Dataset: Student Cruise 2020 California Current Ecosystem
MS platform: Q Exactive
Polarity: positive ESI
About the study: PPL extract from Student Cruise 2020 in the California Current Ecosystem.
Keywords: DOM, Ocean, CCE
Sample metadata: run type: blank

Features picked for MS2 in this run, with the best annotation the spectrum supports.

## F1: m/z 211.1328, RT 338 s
{"peak_mz": [211.1328,193.1224,175.1117,165.1275,151.1117,149.0597,147.1168,137.0961,135.0805,133.1012,119.0857,109.0652,105.0703,105.0339,97.0652,95.0496,91.0547,81.0705], "intensity": [28,23,11,9,22,26,13,11,15,30,10,11,13,19,14,100,16,9], "label": ["C12H19O3+ (precursor)","C12H17O2+","C12H15O+","C11H17O+","C10H15O+","C9H9O2+","C11H15+","C9H13O+","C9H11O+","C10H13+","C9H11+","C7H9O+","C8H9+","C7H5O+","C6H9O+","C6H7O+","C7H7+","C6H9+"]}
Annotation: Ion formula C12H19O3+; adduct and structure open. Confidence 1.00.

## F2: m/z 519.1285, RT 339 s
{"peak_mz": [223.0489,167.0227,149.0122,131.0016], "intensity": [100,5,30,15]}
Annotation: No annotation.

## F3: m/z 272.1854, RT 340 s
{"peak_mz": [272.1856,255.1227,237.1483,237.1124,227.1276,219.1383,209.1167,201.1280,191.1066,179.1066,173.0964,165.0909,161.0970,137.0960,123.0807,109.0652,107.0495,95.0497], "intensity": [100,10,42,9,82,54,20,12,48,40,14,32,8,9,11,23,45,26], "label": ["C14H26NO4+ (precursor)","","C14H21O3+","","C12H19O4+","C14H19O2+","","C14H17O+","C12H15O2+","C11H15O2+","C12H13O+","","C11H13O+","C9H13O+","C8H11O+","C7H9O+","C7H7O+","C6H7O+"]}
Annotation: Ion C14H26NO4+, likely [M+NH4]+ of C14H22O4; structure open. Confidence 0.97.

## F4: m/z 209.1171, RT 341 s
{"peak_mz": [209.1160,191.1066,173.0962,163.1122,155.0856,149.0963,145.1010,143.9970,131.0860,129.0701,121.1015,117.0700,107.0492,95.0498,93.0704,84.9602,81.0705,79.0548], "intensity": [31,100,86,23,56,22,32,13,22,13,19,13,18,15,14,51,12,15], "label": ["C12H17O3+ (precursor)","C12H15O2+","C12H13O+","C11H15O+","C12H11+","C10H13O+","C11H13+","","C10H11+","C10H9+","","C9H9+","C7H7O+","C6H7O+","C7H9+","","C6H9+","C6H7+"]}
Annotation: Ion formula C12H17O3+; adduct and structure open. Confidence 1.00. Possibly an in-source product of F3.

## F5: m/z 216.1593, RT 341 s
{"peak_mz": [199.1329,198.1853,181.1223,163.1117,153.1273,145.1011,135.1169,123.0806,121.1014,119.0857,107.0860,95.0860,93.0703], "intensity": [9,3,100,33,4,4,13,30,26,4,3,3,5], "label": ["C11H19O3+","","C11H17O2+","C11H15O+","","C11H13+","C10H15+","C8H11O+","","","","","C7H9+"]}
Annotation: Ion C11H22NO3+, likely [M+NH4]+ of C11H18O3; structure open. Confidence 0.97.
Chance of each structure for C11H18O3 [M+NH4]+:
- 5-(6-oxoheptyl)oxolan-2-one, CC(=O)CCCCCC1CCC(=O)O1 (30%)
- undecane-2,5,10-trione, CC(=O)CCCCC(=O)CCC(C)=O (12%)
- CC(=O)CCCCC1OC(=O)CC1C (in silico) (4%)
- other (54%)

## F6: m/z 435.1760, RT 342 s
{"peak_mz": [417.1660,343.1296,325.1177,269.0921,225.1022,150.0549,132.0445,106.0655,93.0551,75.0447], "intensity": [10,10,6,21,10,24,81,7,100,55], "label": ["C21H25N2O7+","C18H19N2O5+","","C15H13N2O3+","C14H13N2O+","C8H8NO2+","C8H6NO+","C7H8N+","C3H9O3+","C3H7O2+"]}
Annotation: Ion C21H27N2O8+, likely [M+H]+ of C21H26N2O8; structure open. Likely class: Benzene and substituted derivatives. Confidence 0.87.
Chance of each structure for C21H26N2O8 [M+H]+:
- O=C(Nc1ccc(Cc2ccc(NC(=O)OCC(O)CO)cc2)cc1)OCC(O)CO (in silico) (20%)
- O=C(Nc1ccc(Cc2ccc(NC(=O)OC(CO)CO)cc2)cc1)OC(CO)CO (3%)
- other (77%)

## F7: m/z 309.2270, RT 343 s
{"peak_mz": [309.2269,286.1038,249.1102,233.1746,175.1326,161.0942,157.1221,143.1069,117.0911,115.0756,99.0809,97.0653,95.0495,87.0446,85.0654,83.0860,81.0706,79.0548], "intensity": [8,6,6,9,4,5,30,7,11,7,100,7,5,6,15,7,29,4], "label": ["C15H33O6+ (precursor)","","","C12H25O4+","C9H19O3+","","C9H17O2+","C8H15O2+","C6H13O2+","C6H11O2+","C6H11O+","C6H9O+","C6H7O+","C4H7O2+","C5H9O+","C6H11+","C6H9+","C6H7+"]}
Annotation: Ion C15H33O6+, likely [M+H]+ of C15H32O6; structure open. Likely class: Organooxygen compounds. Confidence 0.96.
Chance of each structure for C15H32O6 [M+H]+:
- 1-[2,2-bis(2-hydroxypropoxymethyl)butoxy]propan-2-ol, CCC(COCC(C)O)(COCC(C)O)COCC(C)O (8%)
- 3-[2,2-bis(3-hydroxypropoxymethyl)butoxy]propan-1-ol, CCC(COCCCO)(COCCCO)COCCCO (7%)
- other (85%)

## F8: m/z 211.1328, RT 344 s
{"peak_mz": [211.1328,193.1223,175.1118,165.1273,151.1118,149.0598,147.1168,135.0804,133.1012,109.0651,107.0859,105.0702,105.0339,97.0653,95.0496,93.0703,91.0547,81.0705], "intensity": [11,11,4,6,7,100,8,5,7,5,6,6,66,5,45,4,5,4], "label": ["C12H19O3+ (precursor)","C12H17O2+","C12H15O+","C11H17O+","C10H15O+","C9H9O2+","C11H15+","C9H11O+","C10H13+","C7H9O+","C8H11+","C8H9+","C7H5O+","C6H9O+","C6H7O+","","C7H7+","C6H9+"]}
Annotation: Ion formula C12H19O3+; adduct and structure open. May be an in-source fragment. Confidence 1.00.

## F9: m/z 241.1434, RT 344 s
{"peak_mz": [241.1424,223.1328,205.1224,187.1118,177.1276,163.1116,159.1170,149.0961,145.1011,133.0650,131.0857,123.0807,121.1013,113.0600,109.0651,105.0703,95.0861,95.0497], "intensity": [11,58,100,27,16,11,17,59,9,11,16,11,9,63,55,11,15,9], "label": ["C13H21O4+ (precursor)","C13H19O3+","C13H17O2+","C13H15O+","C12H17O+","C11H15O+","C12H15+","C10H13O+","C11H13+","","C10H11+","C8H11O+","","C6H9O2+","C7H9O+","C8H9+","C7H11+","C6H7O+"]}
Annotation: Ion formula C13H21O4+; adduct and structure open. Confidence 0.98.

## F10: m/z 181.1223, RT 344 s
{"peak_mz": [181.1218,163.1117,145.1009,135.1169,135.0807,123.0806,121.1013,119.0858,111.9686,111.0807,109.0651,107.0860,99.0444,95.0859,95.0496,93.0704,83.0497,79.0548], "intensity": [19,14,4,11,4,72,24,4,8,8,100,7,5,4,72,10,4,3], "label": ["C11H17O2+ (precursor)","C11H15O+","","C10H15+","","C8H11O+","","","","C7H11O+","C7H9O+","C8H11+","C5H7O2+","C7H11+","C6H7O+","C7H9+","",""]}
Annotation: Ion formula C11H17O2+; adduct and structure open. May be an in-source fragment. Confidence 0.99. Possibly an in-source product of F5.

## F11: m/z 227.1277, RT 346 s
{"peak_mz": [227.1278,209.1170,191.1066,181.1222,173.0963,163.1117,153.1273,145.1012,135.1169,121.1015,111.0808,111.0443,109.1014,107.0859,93.0704,90.9771,83.0497,81.0704], "intensity": [24,18,59,76,24,82,55,30,35,23,30,100,18,19,19,55,32,16], "label": ["C12H19O4+ (precursor)","C12H17O3+","C12H15O2+","C11H17O2+","C12H13O+","C11H15O+","C10H17O+","C11H13+","C10H15+","","C7H11O+","C6H7O2+","C8H13+","C8H11+","C7H9+","","C5H7O+","C6H9+"]}
Annotation: Ion formula C12H19O4+; adduct and structure open. May be an in-source fragment. Confidence 1.00.

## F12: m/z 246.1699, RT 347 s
{"peak_mz": [211.1328,193.1223,183.1380,175.1118,165.1274,151.1116,147.1168,133.1013,113.0600,111.1171,111.0807,111.0444,107.0859,105.0703,101.0238,95.0496,93.0703,81.0705], "intensity": [100,19,59,4,27,7,20,4,4,3,7,4,6,4,3,4,4,4], "label": ["C12H19O3+","C12H17O2+","C11H19O2+","C12H15O+","C11H17O+","C10H15O+","C11H15+","C10H13+","","","C7H11O+","","C8H11+","","","C6H7O+","",""]}
Annotation: Ion C12H24NO4+, likely [M+NH4]+ of C12H20O4; structure open. Confidence 0.99.

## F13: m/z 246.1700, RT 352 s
{"peak_mz": [211.1329,193.1225,183.1380,175.1113,165.1276,151.1118,147.1168,123.1170,111.1171,111.0810,107.0858,105.0701,101.0239,85.0654,81.0704], "intensity": [100,9,59,5,15,5,14,4,4,5,4,3,4,4,4], "label": ["C12H19O3+","C12H17O2+","C11H19O2+","C12H15O+","C11H17O+","C10H15O+","C11H15+","C9H15+","","C7H11O+","","","","C5H9O+","C6H9+"]}
Annotation: Ion C12H24NO4+, likely [M+NH4]+ of C12H20O4; structure open. Confidence 0.99.

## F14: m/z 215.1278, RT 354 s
{"peak_mz": [215.1277,197.1171,179.1066,169.1222,161.0959,151.1117,143.0855,133.1012,123.1169,119.0857,109.1014,107.0858,105.0702,93.0703,91.0547,81.0704], "intensity": [77,10,9,3,18,52,6,100,4,4,22,12,13,5,21,7], "label": ["C11H19O4+ (precursor)","","","","","C10H15O+","","C10H13+","C9H15+","","C8H13+","C8H11+","C8H9+","C7H9+","C7H7+","C6H9+"]}
Annotation: Formula C11H18O4, ion [M+H]+. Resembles 2-Undecenedioic acid (O=C(O)C=CCCCCCCCC(=O)O) but not peak for peak; possibly an isomer. Lipid shorthand: FA 11:2;O2. Compound class: Lipids and lipid-like molecules > Fatty Acyls.

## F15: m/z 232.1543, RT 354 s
{"peak_mz": [215.1278,197.1172,179.1067,161.0961,151.1118,133.1013,109.1015,107.0859,105.0702,91.0547], "intensity": [100,11,5,7,26,38,8,4,3,7], "label": ["C11H19O4+","C11H17O3+","C11H15O2+","C11H13O+","C10H15O+","C10H13+","C8H13+","","","C7H7+"]}
Annotation: Ion formula C11H22NO4+; adduct and structure open. Confidence 1.00.

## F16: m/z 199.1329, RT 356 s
{"peak_mz": [181.1223,163.1117,145.1012,139.1118,135.1169,123.0806,121.1014,119.0858,109.0651,107.0859,105.0703,97.0652,95.0860,93.0704,91.0548,81.0705,79.0548], "intensity": [35,42,35,25,19,32,100,47,4,8,16,25,8,20,7,7,10], "label": ["C11H17O2+","C11H15O+","","C9H15O+","C10H15+","C8H11O+","","C9H11+","C7H9O+","C8H11+","C8H9+","C6H9O+","C7H11+","C7H9+","C7H7+","C6H9+","C6H7+"]}
Annotation: Level 3: related to the [M+H-H2O]+ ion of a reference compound, CC(C)(O)C1CC=C(CCO)C(O)C1, with +O (+15.9949 Da). (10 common, 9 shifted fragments) Ion formula C11H19O3+. The formula is firmer than the structure.

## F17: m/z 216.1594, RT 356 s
{"peak_mz": [199.1328,181.1222,163.1116,162.0995,152.1151,145.1011,139.1117,135.1168,134.1045,133.1013,123.0805,121.1013,119.0857,110.1047,105.0702,97.0652,93.0703,91.0547], "intensity": [31,100,52,11,27,26,13,15,52,7,15,71,34,9,9,13,8,7], "label": ["C11H19O3+","C11H17O2+","C11H15O+","","","C11H13+","C9H15O+","C10H15+","","C10H13+","C8H11O+","","C9H11+","","C8H9+","C6H9O+","C7H9+","C7H7+"]}
Annotation: Ion C11H22NO3+, likely [M+NH4]+ of C11H18O3; structure open. Confidence 0.96.
Chance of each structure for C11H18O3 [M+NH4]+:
- 5-(6-oxoheptyl)oxolan-2-one, CC(=O)CCCCCC1CCC(=O)O1 (30%)
- undecane-2,5,10-trione, CC(=O)CCCCC(=O)CCC(C)=O (12%)
- CC(=O)CCCCC1OC(=O)CC1C (in silico) (4%)
- other (54%)

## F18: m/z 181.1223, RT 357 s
{"peak_mz": [181.1222,163.1118,145.1012,139.1117,135.1168,123.0806,121.1014,119.0858,111.9687,109.0651,107.0859,105.0703,97.0653,95.0860,93.0704,91.0547,81.0706,79.0549], "intensity": [21,33,33,12,12,44,100,39,5,6,8,22,28,6,21,9,7,16], "label": ["C11H17O2+ (precursor)","C11H15O+","C11H13+","C9H15O+","C10H15+","C8H11O+","","C9H11+","","C7H9O+","C8H11+","C8H9+","C6H9O+","C7H11+","C7H9+","C7H7+","C6H9+","C6H7+"]}
Annotation: Ion formula C11H17O2+; adduct and structure open. May be an in-source fragment. Confidence 1.00.

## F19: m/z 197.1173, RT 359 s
{"peak_mz": [161.0960,151.1117,143.0856,137.0961,133.1012,123.1169,119.0858,117.0701,109.1015,107.0859,105.0702,95.0496,93.0704,91.0547,83.0861,83.0497,81.0705,79.0548], "intensity": [20,30,9,4,100,6,9,5,39,24,34,6,9,43,5,5,16,8], "label": ["C11H13O+","C10H15O+","C11H11+","C9H13O+","C10H13+","C9H15+","C9H11+","C9H9+","C8H13+","C8H11+","C8H9+","C6H7O+","C7H9+","C7H7+","C6H11+","C5H7O+","C6H9+","C6H7+"]}
Annotation: Ion formula C11H17O3+; adduct and structure open. Confidence 1.00.

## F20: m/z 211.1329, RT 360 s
{"peak_mz": [211.1326,193.1224,175.1118,165.1275,151.1116,147.1168,137.0961,133.1012,119.0858,109.1017,107.0858,105.0702,101.0237,97.0652,95.0860,93.0703,91.0548,81.0705], "intensity": [47,65,31,100,37,55,57,29,52,19,31,21,63,18,60,26,34,20], "label": ["C12H19O3+ (precursor)","C12H17O2+","C12H15O+","C11H17O+","C10H15O+","C11H15+","C9H13O+","C10H13+","C9H11+","C8H13+","C8H11+","C8H9+","C4H5O3+","C6H9O+","C7H11+","C7H9+","C7H7+","C6H9+"]}
Annotation: Ion formula C12H19O3+; adduct and structure open. Confidence 1.00.
Chance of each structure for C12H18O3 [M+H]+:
- Pestatheranone A, CCCC(=O)CCCC1=C(C)C(=O)OC1 (15%)
- other (85%)

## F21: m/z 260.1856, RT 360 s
{"peak_mz": [225.1485,207.1379,189.1273,165.1276,163.1480,161.1324,161.0808,147.1166,147.0651,143.0703,129.0547,125.0598,123.0806,121.1014,109.0651,97.0652,95.0860,81.0704], "intensity": [37,40,12,14,16,76,61,11,11,100,13,14,21,14,15,12,39,30], "label": ["C13H21O3+","C13H19O2+","C13H17O+","C11H17O+","C12H19+","C12H17+","C7H13O4+","C11H15+","C6H11O4+","C7H11O3+","C6H9O3+","C7H9O2+","C8H11O+","","C7H9O+","C6H9O+","C7H11+","C6H9+"]}
Annotation: Ion C13H26NO4+, likely [M+NH4]+ of C13H22O4; structure open. Confidence 0.97.

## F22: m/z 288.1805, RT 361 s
{"peak_mz": [271.1539,253.1434,235.1328,217.1223,207.1379,199.1119,193.1223,189.1273,175.1117,171.1167,161.1322,147.1168,139.0753,135.1168,123.0443,121.1014,113.0599,95.0496], "intensity": [21,100,78,38,58,5,8,22,5,12,4,13,15,4,11,6,9,7], "label": ["C14H23O5+","C14H21O4+","C14H19O3+","C14H17O2+","C13H19O2+","C14H15O+","C12H17O2+","C13H17O+","C12H15O+","C13H15+","","C11H15+","C8H11O2+","C10H15+","C7H7O2+","","C6H9O2+","C6H7O+"]}
Annotation: Ion C14H26NO5+, likely [M+NH4]+ of C14H22O5; structure open. Confidence 0.99.

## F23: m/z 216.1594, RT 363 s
{"peak_mz": [199.1328,181.1223,163.1117,145.1012,139.1118,135.1169,123.0806,121.1014,119.0858,107.0859,105.0703,97.0652,93.0704,79.0548], "intensity": [34,100,55,28,14,14,16,79,38,3,8,15,8,4], "label": ["C11H19O3+","C11H17O2+","C11H15O+","C11H13+","C9H15O+","C10H15+","C8H11O+","","C9H11+","","C8H9+","C6H9O+","C7H9+","C6H7+"]}
Annotation: Ion C11H22NO3+, likely [M+NH4]+ of C11H18O3; structure open. Confidence 0.99.
Chance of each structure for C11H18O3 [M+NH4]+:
- 5-(6-oxoheptyl)oxolan-2-one, CC(=O)CCCCCC1CCC(=O)O1 (30%)
- undecane-2,5,10-trione, CC(=O)CCCCC(=O)CCC(C)=O (12%)
- CC(=O)CCCCC1OC(=O)CC1C (in silico) (4%)
- other (54%)

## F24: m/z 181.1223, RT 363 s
{"peak_mz": [181.1222,163.1117,145.1012,139.1118,135.1170,123.0807,121.1014,119.0858,111.9687,109.0651,107.0860,105.0703,97.0653,95.0861,93.0704,91.0547,81.0705,79.0548], "intensity": [21,33,31,14,13,48,100,44,5,5,7,26,30,6,24,7,7,16], "label": ["C11H17O2+ (precursor)","C11H15O+","C11H13+","C9H15O+","C10H15+","C8H11O+","","C9H11+","","C7H9O+","C8H11+","C8H9+","C6H9O+","C7H11+","C7H9+","C7H7+","C6H9+","C6H7+"]}
Annotation: Ion formula C11H17O2+; adduct and structure open. May be an in-source fragment. Confidence 1.00.

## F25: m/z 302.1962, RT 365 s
{"peak_mz": [284.2582,267.1587,249.1486,231.1380,221.1541,213.1272,209.1173,203.1435,191.1071,189.1274,151.0755,109.1016,106.0867,99.0445,95.0859,95.0496,88.0762,81.0705], "intensity": [35,19,72,100,7,10,13,8,12,49,14,7,15,8,9,85,12,7], "label": ["","","C15H21O3+","C15H19O2+","C14H21O2+","C15H17O+","C12H17O3+","C14H19O+","C12H15O2+","C13H17O+","C9H11O2+","C8H13+","","C5H7O2+","C7H11+","C6H7O+","","C6H9+"]}
Annotation: Ion C15H28NO5+, likely [M+NH4]+ of C15H24O5; structure open. Confidence 0.97.

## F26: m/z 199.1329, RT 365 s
{"peak_mz": [199.1327,181.1224,163.1117,145.1012,139.1119,139.0755,135.1168,123.0807,121.1014,119.0859,107.0858,105.0702,97.0653,95.0861,93.0705,91.0547,81.0705,79.0550], "intensity": [17,55,57,35,29,8,29,42,100,46,17,19,26,18,24,8,10,13], "label": ["C11H19O3+ (precursor)","C11H17O2+","C11H15O+","C11H13+","C9H15O+","C8H11O2+","C10H15+","C8H11O+","","C9H11+","C8H11+","C8H9+","C6H9O+","C7H11+","C7H9+","C7H7+","C6H9+","C6H7+"]}
Annotation: Ion formula C11H19O3+; adduct and structure open. Confidence 1.00. Possibly an in-source product of F23.

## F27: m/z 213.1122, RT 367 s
{"peak_mz": [213.1121,199.0965,195.1385,163.1116,153.0910,135.1170,135.0808,125.0963,123.0804,121.1014,111.0808,109.1017,107.0859,93.0704,88.0762,81.0704], "intensity": [17,5,3,7,34,4,4,100,3,6,3,3,12,5,4,3], "label": ["C11H17O4+ (precursor)","C10H15O4+","","","C9H13O2+","","C9H11O+","C8H13O+","","","","","C8H11+","C7H9+","",""]}
Annotation: Ion C11H17O4+, likely [M+H]+ of C11H16O4; structure open. Confidence 0.84.

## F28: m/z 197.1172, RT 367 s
{"peak_mz": [197.1170,179.1066,169.1223,151.1118,137.0961,133.1012,127.0756,123.1170,109.1015,109.0651,107.0858,105.0703,95.0496,93.0702,91.0548,85.0654,83.0497,81.0705], "intensity": [8,4,100,17,12,9,5,6,13,6,7,4,6,4,4,5,5,14], "label": ["C11H17O3+ (precursor)","C11H15O2+","C10H17O2+","C10H15O+","C9H13O+","C10H13+","C7H11O2+","C9H15+","C8H13+","C7H9O+","C8H11+","C8H9+","C6H7O+","","","C5H9O+","C5H7O+","C6H9+"]}
Annotation: Ion formula C11H17O3+; adduct and structure open. Confidence 1.00.

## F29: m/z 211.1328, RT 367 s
{"peak_mz": [211.1323,193.1223,175.1121,165.1275,151.1119,147.1169,133.1014,127.0755,123.0807,119.0857,109.0651,105.0704,99.0808,95.0861,95.0495,85.0290,81.0704,79.0549], "intensity": [14,50,8,33,8,27,8,100,9,7,35,9,8,8,6,15,24,22], "label": ["C12H19O3+ (precursor)","C12H17O2+","C12H15O+","C11H17O+","C10H15O+","C11H15+","C10H13+","C7H11O2+","C8H11O+","C9H11+","C7H9O+","C8H9+","C6H11O+","C7H11+","C6H7O+","C4H5O2+","C6H9+","C6H7+"]}
Annotation: Ion formula C12H19O3+; adduct and structure open. Confidence 1.00.
